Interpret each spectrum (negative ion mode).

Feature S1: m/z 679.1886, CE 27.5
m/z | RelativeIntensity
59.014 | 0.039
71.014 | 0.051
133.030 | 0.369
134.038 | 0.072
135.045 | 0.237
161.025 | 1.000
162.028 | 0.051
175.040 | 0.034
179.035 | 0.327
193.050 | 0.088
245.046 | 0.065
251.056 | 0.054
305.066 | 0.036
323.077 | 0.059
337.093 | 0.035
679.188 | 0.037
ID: C31H35O17-; most likely C31H36O17 as [M-H]-. No structure assigned. Class: Cinnamic acids and derivatives.
Assigned peaks: 71.014 C3H3O2- | 133.030 C8H5O2- | 135.045 C8H7O2- | 161.025 C9H5O3- | 179.035 C9H7O4- | 193.050 C10H9O4- | 245.046 C13H9O5- | 251.056 C12H11O6- | 679.188 C31H35O17- (precursor)

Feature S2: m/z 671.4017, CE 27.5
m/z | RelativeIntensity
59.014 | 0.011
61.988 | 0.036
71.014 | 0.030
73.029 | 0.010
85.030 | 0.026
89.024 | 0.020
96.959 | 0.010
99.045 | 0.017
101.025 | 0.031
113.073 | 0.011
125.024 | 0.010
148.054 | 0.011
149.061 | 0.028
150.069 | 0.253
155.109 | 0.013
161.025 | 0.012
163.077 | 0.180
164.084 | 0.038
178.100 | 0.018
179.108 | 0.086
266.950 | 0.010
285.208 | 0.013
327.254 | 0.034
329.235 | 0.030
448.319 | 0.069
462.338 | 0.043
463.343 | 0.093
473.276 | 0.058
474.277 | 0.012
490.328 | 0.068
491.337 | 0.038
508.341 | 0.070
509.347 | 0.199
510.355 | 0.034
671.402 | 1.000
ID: Composition C35H59O12-; not identified further. Class: Prenol lipids.
Assigned peaks: 59.014 C2H3O2- | 71.014 C3H3O2- | 85.030 C4H5O2- | 89.024 C3H5O3- | 99.045 C5H7O2- | 101.025 C4H5O3- | 149.061 C9H9O2- | 150.069 C9H10O2-• | 155.109 C9H15O2- | 161.025 C9H5O3- | 163.077 C10H11O2- | 164.084 C10H12O2-• | 179.108 C11H15O2- | 285.208 C16H29O4- | 327.254 C19H35O4- | 329.235 C18H33O5- | 463.343 C28H47O5- | 473.276 C24H41O9- loss of C11H18O3 | 508.341 C29H48O7-• | 671.402 C35H59O12- (precursor)

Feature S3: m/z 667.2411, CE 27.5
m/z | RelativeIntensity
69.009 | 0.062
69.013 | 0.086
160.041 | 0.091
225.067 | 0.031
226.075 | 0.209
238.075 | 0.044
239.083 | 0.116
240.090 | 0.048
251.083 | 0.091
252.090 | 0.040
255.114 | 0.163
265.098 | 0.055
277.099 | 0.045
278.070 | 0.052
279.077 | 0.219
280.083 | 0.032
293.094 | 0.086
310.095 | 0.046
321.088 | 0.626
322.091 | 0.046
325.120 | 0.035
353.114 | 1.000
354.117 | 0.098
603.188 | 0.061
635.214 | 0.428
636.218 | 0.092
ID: Unassigned.

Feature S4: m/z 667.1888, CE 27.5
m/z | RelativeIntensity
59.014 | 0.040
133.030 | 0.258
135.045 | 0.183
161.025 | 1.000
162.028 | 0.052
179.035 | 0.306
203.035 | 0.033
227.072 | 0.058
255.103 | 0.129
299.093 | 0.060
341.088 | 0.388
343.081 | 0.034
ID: C30H35O17-; most likely C30H36O17 as [M-H]-. No structure assigned.
Assigned peaks: 59.014 C2H3O2- | 133.030 C8H5O2- | 135.045 C8H7O2- | 161.025 C9H5O3- | 179.035 C9H7O4- | 227.072 C14H11O3- | 255.103 C16H15O3- | 299.093 C17H15O5- | 341.088 C15H17O9-

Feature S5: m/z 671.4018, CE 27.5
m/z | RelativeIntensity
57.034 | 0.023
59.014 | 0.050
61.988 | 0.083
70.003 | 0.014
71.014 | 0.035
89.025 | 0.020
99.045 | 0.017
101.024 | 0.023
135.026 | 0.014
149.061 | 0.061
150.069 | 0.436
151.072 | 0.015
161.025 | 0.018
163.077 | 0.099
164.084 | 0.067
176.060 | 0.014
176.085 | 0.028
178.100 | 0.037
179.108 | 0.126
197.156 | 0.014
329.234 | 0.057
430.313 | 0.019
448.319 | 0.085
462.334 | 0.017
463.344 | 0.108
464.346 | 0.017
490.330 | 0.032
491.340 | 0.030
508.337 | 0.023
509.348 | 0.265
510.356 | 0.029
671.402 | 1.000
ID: Composition C35H59O12-; not identified further. Class: Prenol lipids.
Assigned peaks: 57.034 C3H5O- | 59.014 C2H3O2- | 71.014 C3H3O2- | 89.025 C3H5O3- | 101.024 C4H5O3- | 149.061 C9H9O2- | 150.069 C9H10O2-• | 161.025 C9H5O3- | 163.077 C10H11O2- | 164.084 C10H12O2-• | 179.108 C11H15O2- | 329.234 C18H33O5- | 463.344 C28H47O5- | 491.340 C29H47O6- loss of C6H12O6 | 509.348 C29H49O7- loss of C6H10O5 | 671.402 C35H59O12- (precursor)

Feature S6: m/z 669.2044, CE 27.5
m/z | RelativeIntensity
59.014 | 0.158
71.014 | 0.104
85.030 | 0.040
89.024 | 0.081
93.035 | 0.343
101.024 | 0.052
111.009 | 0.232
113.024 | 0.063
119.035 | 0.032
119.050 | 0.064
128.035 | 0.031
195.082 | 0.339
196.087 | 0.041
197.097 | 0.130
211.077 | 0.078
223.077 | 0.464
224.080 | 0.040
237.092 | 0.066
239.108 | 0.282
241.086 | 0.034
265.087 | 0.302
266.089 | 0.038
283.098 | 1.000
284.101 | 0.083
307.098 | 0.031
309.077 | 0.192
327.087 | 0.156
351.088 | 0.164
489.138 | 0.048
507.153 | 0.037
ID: C30H37O17-; most likely C30H38O17 as [M-H]-. No structure assigned.
Assigned peaks: 59.014 C2H3O2- | 71.014 C3H3O2- | 85.030 C4H5O2- | 89.024 C3H5O3- | 93.035 C6H5O- | 101.024 C4H5O3- | 111.009 C5H3O3- | 113.024 C5H5O3- | 119.050 C8H7O- | 195.082 C14H11O- | 197.097 C14H13O- | 211.077 C14H11O2- | 223.077 C15H11O2- | 237.092 C16H13O2- | 239.108 C16H15O2- | 265.087 C17H13O3- | 283.098 C17H15O4- | 309.077 C18H13O5- | 327.087 C18H15O6- | 351.088 C20H15O6-

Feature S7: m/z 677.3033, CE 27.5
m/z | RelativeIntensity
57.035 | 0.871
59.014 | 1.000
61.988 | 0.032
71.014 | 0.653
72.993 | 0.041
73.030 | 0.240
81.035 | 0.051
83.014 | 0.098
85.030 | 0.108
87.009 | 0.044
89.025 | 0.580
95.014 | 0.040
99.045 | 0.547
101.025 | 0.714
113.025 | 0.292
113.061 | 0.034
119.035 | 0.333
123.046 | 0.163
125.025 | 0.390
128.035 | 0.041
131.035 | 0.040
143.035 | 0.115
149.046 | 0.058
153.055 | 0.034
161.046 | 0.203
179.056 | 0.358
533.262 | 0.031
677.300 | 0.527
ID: No confident match or formula.

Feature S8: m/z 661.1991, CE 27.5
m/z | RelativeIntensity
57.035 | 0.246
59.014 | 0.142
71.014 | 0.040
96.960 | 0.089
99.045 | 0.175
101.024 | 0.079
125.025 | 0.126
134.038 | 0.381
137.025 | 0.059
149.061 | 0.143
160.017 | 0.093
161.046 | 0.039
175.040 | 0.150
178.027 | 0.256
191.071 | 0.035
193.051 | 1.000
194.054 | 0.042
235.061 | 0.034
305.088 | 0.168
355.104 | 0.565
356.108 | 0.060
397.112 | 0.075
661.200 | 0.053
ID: C28H37O18-; most likely C28H38O18 as [M-H]-. No structure assigned.
Assigned peaks: 57.035 C3H5O- | 59.014 C2H3O2- | 71.014 C3H3O2- | 99.045 C5H7O2- | 101.024 C4H5O3- | 125.025 C6H5O3- | 134.038 C8H6O2-• | 137.025 C7H5O3- | 149.061 C9H9O2- | 175.040 C10H7O3- | 178.027 C9H6O4-• | 193.051 C10H9O4- | 305.088 C12H17O9- | 355.104 C16H19O9- | 661.200 C28H37O18- (precursor)

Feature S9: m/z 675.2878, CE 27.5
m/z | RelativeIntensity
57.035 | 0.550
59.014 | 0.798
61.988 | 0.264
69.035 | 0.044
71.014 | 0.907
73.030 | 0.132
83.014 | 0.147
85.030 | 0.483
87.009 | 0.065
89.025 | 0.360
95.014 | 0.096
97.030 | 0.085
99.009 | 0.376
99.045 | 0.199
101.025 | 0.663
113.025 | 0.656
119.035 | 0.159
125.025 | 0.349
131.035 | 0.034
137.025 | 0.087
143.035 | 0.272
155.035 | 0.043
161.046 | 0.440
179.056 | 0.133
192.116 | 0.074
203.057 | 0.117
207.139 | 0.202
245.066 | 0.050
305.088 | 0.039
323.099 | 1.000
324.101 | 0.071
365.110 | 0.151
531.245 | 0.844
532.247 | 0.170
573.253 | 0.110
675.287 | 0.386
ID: Composition C31H47O16-; not identified further.
Assigned peaks: 57.035 C3H5O- | 59.014 C2H3O2- | 69.035 C4H5O- | 71.014 C3H3O2- | 73.030 C3H5O2- | 83.014 C4H3O2- | 85.030 C4H5O2- | 87.009 C3H3O3- | 89.025 C3H5O3- | 95.014 C5H3O2- | 97.030 C5H5O2- | 99.009 C4H3O3- | 99.045 C5H7O2- | 101.025 C4H5O3- | 113.025 C5H5O3- | 119.035 C4H7O4- | 125.025 C6H5O3- | 137.025 C7H5O3- | 143.035 C6H7O4- | 155.035 C7H7O4- | 161.046 C6H9O5- | 179.056 C6H11O6- | 203.057 C8H11O6- | 207.139 C13H19O2- | 245.066 C10H13O7- | 323.099 C12H19O10- | 365.110 C14H21O11- | 531.245 C25H39O12- loss of C6H8O4 | 675.287 C31H47O16- (precursor)

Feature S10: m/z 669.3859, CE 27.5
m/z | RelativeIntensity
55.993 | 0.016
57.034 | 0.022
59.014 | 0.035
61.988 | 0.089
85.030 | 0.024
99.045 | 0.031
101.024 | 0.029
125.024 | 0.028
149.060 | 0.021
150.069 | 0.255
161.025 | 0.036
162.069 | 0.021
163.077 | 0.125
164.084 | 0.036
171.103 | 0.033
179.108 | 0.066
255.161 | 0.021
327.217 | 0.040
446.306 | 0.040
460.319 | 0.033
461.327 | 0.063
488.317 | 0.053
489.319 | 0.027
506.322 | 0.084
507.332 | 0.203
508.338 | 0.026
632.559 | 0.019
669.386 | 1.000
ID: Composition C35H57O12-; not identified further.
Assigned peaks: 57.034 C3H5O- | 59.014 C2H3O2- | 85.030 C4H5O2- | 99.045 C5H7O2- | 101.024 C4H5O3- | 125.024 C6H5O3- | 150.069 C9H10O2-• | 161.025 C9H5O3- | 163.077 C10H11O2- | 164.084 C10H12O2-• | 171.103 C9H15O3- | 179.108 C11H15O2- | 255.161 C14H23O4- | 327.217 C18H31O5- | 446.306 C27H42O5-• | 461.327 C28H45O5- | 488.317 C29H44O6-• | 669.386 C35H57O12- (precursor)

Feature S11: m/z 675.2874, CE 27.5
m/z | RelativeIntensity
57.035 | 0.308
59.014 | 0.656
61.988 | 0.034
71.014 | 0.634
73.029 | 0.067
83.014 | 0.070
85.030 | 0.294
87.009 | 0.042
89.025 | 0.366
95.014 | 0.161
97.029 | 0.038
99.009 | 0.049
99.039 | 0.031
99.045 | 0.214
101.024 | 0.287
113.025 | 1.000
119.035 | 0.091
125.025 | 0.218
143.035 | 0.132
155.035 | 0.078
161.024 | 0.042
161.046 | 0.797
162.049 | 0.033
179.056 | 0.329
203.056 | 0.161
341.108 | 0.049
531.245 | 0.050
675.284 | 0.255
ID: Composition C31H47O16-; not identified further.
Assigned peaks: 57.035 C3H5O- | 59.014 C2H3O2- | 71.014 C3H3O2- | 73.029 C3H5O2- | 83.014 C4H3O2- | 85.030 C4H5O2- | 87.009 C3H3O3- | 89.025 C3H5O3- | 95.014 C5H3O2- | 99.009 C4H3O3- | 99.045 C5H7O2- | 101.024 C4H5O3- | 113.025 C5H5O3- | 119.035 C4H7O4- | 125.025 C6H5O3- | 143.035 C6H7O4- | 155.035 C7H7O4- | 161.024 C9H5O3- | 161.046 C6H9O5- | 179.056 C6H11O6- | 203.056 C8H11O6- | 531.245 C25H39O12- loss of C6H8O4 | 675.284 C31H47O16- (precursor)

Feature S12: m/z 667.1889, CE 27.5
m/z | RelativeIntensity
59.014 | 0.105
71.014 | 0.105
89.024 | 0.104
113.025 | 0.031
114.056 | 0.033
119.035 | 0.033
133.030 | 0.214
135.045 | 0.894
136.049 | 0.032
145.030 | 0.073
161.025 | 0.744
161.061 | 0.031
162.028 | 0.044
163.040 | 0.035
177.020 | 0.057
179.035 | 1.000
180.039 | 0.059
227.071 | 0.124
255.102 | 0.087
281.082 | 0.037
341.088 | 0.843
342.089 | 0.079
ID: C30H35O17-; most likely C30H36O17 as [M-H]-. No structure assigned.
Assigned peaks: 59.014 C2H3O2- | 71.014 C3H3O2- | 89.024 C3H5O3- | 133.030 C8H5O2- | 135.045 C8H7O2- | 145.030 C9H5O2- | 161.025 C9H5O3- | 177.020 C9H5O4- | 179.035 C9H7O4- | 227.071 C14H11O3- | 341.088 C15H17O9-

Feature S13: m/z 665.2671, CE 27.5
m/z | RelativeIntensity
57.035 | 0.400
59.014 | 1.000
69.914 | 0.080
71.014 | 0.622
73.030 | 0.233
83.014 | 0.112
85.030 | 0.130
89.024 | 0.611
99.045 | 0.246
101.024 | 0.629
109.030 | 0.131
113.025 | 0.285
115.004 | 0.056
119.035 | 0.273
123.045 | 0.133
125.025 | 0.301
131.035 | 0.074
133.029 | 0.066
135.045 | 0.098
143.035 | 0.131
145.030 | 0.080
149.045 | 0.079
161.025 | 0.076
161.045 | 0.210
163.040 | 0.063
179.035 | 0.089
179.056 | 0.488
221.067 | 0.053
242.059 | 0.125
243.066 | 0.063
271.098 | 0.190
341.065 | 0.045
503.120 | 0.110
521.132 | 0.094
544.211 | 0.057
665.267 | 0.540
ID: [M-H]- of C29H46O17; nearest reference C(C)(O)(CC(=O)O)CC(=O)OCC1OC(OC(C)(C=C)CCC=C(C)C(=O)OC)C(O)C(O)C1OC1OC(CO)C(O)C(O)C1O, or a close isomer. Compound class: Lipids and lipid-like molecules / Saccharolipids.
Assigned peaks: 57.035 C3H5O- | 59.014 C2H3O2- | 71.014 C3H3O2- | 73.030 C3H5O2- | 83.014 C4H3O2- | 85.030 C4H5O2- | 89.024 C3H5O3- | 99.045 C5H7O2- | 101.024 C4H5O3- | 113.025 C5H5O3- | 119.035 C4H7O4- | 125.025 C6H5O3- | 143.035 C6H7O4- | 161.045 C6H9O5- | 179.056 C6H11O6- | 665.267 C29H45O17- (precursor)

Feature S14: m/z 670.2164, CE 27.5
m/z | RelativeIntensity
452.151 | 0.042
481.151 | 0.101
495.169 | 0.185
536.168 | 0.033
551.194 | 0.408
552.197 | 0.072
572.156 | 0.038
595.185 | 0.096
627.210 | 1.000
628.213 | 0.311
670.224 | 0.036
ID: Unassigned.

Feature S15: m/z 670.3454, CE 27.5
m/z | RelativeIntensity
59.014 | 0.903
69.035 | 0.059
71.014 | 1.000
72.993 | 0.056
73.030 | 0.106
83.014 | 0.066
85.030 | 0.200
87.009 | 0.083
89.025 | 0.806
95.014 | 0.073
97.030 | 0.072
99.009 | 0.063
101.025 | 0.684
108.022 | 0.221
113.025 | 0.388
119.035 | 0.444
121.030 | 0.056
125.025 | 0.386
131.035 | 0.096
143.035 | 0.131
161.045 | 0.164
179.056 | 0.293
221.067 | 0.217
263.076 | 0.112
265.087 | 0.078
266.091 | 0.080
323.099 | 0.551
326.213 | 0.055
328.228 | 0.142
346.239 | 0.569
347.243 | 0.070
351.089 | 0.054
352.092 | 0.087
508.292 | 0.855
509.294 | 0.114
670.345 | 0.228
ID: Ion formula probably C33H52NO13-.
Assigned peaks: 59.014 C2H3O2- | 69.035 C4H5O- | 71.014 C3H3O2- | 72.993 C2HO3- | 73.030 C3H5O2- | 83.014 C4H3O2- | 85.030 C4H5O2- | 87.009 C3H3O3- | 89.025 C3H5O3- | 95.014 C5H3O2- | 97.030 C5H5O2- | 99.009 C4H3O3- | 101.025 C4H5O3- | 108.022 C6H4O2-• | 113.025 C5H5O3- | 119.035 C4H7O4- | 121.030 C7H5O2- | 125.025 C6H5O3- | 131.035 C5H7O4- | 143.035 C6H7O4- | 161.045 C6H9O5- | 179.056 C6H11O6- | 221.067 C8H13O7- | 265.087 C17H13O3- | 323.099 C12H19O10- | 326.213 C21H28NO2- | 328.228 C21H30NO2- | 346.239 C21H32NO3- | 351.089 C20H15O6- | 508.292 C27H42NO8- loss of C6H10O5 | 670.345 C33H52NO13- (precursor)

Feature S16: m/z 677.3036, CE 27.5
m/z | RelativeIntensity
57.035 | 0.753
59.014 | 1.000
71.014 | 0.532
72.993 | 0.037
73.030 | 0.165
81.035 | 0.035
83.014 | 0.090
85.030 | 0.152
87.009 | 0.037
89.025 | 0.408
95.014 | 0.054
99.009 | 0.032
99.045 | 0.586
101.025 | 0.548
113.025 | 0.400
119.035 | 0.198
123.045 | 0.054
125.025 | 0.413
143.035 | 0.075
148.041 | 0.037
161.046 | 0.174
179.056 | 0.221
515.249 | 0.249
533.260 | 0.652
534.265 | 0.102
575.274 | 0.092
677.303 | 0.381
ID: C31H49O16-; most likely C31H50O16 as [M-H]-. No structure assigned.
Assigned peaks: 57.035 C3H5O- | 59.014 C2H3O2- | 71.014 C3H3O2- | 73.030 C3H5O2- | 83.014 C4H3O2- | 85.030 C4H5O2- | 89.025 C3H5O3- | 95.014 C5H3O2- | 99.045 C5H7O2- | 101.025 C4H5O3- | 113.025 C5H5O3- | 119.035 C4H7O4- | 123.045 C7H7O2- | 125.025 C6H5O3- | 143.035 C6H7O4- | 161.046 C6H9O5- | 179.056 C6H11O6- | 533.260 C25H41O12- loss of C6H8O4 | 575.274 C27H43O13- loss of C4H6O3 | 677.303 C31H49O16- (precursor)

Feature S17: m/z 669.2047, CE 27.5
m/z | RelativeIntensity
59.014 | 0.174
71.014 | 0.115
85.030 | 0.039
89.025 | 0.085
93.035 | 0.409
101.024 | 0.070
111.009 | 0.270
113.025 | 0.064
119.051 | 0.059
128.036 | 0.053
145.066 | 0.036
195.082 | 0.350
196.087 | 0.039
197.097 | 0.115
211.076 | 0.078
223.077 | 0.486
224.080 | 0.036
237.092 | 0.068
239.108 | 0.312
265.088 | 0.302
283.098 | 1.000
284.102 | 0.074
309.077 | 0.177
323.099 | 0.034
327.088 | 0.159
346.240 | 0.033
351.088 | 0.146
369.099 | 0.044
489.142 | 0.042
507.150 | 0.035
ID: C30H37O17-; most likely C30H38O17 as [M-H]-. No structure assigned.
Assigned peaks: 59.014 C2H3O2- | 71.014 C3H3O2- | 89.025 C3H5O3- | 93.035 C6H5O- | 101.024 C4H5O3- | 111.009 C5H3O3- | 113.025 C5H5O3- | 119.051 C8H7O- | 195.082 C14H11O- | 197.097 C14H13O- | 211.076 C14H11O2- | 223.077 C15H11O2- | 237.092 C16H13O2- | 239.108 C16H15O2- | 265.088 C17H13O3- | 283.098 C17H15O4- | 309.077 C18H13O5- | 327.088 C18H15O6- | 351.088 C20H15O6- | 369.099 C20H17O7- | 489.142 C24H25O11- loss of C6H12O6

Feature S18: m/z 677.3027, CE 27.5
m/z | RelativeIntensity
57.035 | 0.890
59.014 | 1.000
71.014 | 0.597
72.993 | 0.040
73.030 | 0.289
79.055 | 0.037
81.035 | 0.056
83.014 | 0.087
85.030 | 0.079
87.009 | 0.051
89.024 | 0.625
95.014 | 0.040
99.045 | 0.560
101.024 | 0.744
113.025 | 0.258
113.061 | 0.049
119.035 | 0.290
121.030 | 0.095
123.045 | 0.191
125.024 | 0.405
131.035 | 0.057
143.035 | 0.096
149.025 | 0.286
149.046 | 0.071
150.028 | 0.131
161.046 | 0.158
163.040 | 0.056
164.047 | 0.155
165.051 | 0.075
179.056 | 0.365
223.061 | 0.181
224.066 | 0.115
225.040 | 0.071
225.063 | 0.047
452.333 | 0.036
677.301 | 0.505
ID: C31H49O16-; most likely C31H50O16 as [M-H]-. No structure assigned.
Assigned peaks: 57.035 C3H5O- | 59.014 C2H3O2- | 71.014 C3H3O2- | 72.993 C2HO3- | 73.030 C3H5O2- | 81.035 C5H5O- | 83.014 C4H3O2- | 85.030 C4H5O2- | 87.009 C3H3O3- | 89.024 C3H5O3- | 95.014 C5H3O2- | 99.045 C5H7O2- | 101.024 C4H5O3- | 113.025 C5H5O3- | 113.061 C6H9O2- | 119.035 C4H7O4- | 121.030 C7H5O2- | 123.045 C7H7O2- | 125.024 C6H5O3- | 131.035 C5H7O4- | 143.035 C6H7O4- | 149.025 C8H5O3- | 149.046 C5H9O5- | 161.046 C6H9O5- | 163.040 C9H7O3- | 164.047 C9H8O3-• | 179.056 C6H11O6- | 225.040 C10H9O6- | 677.301 C31H49O16- (precursor)
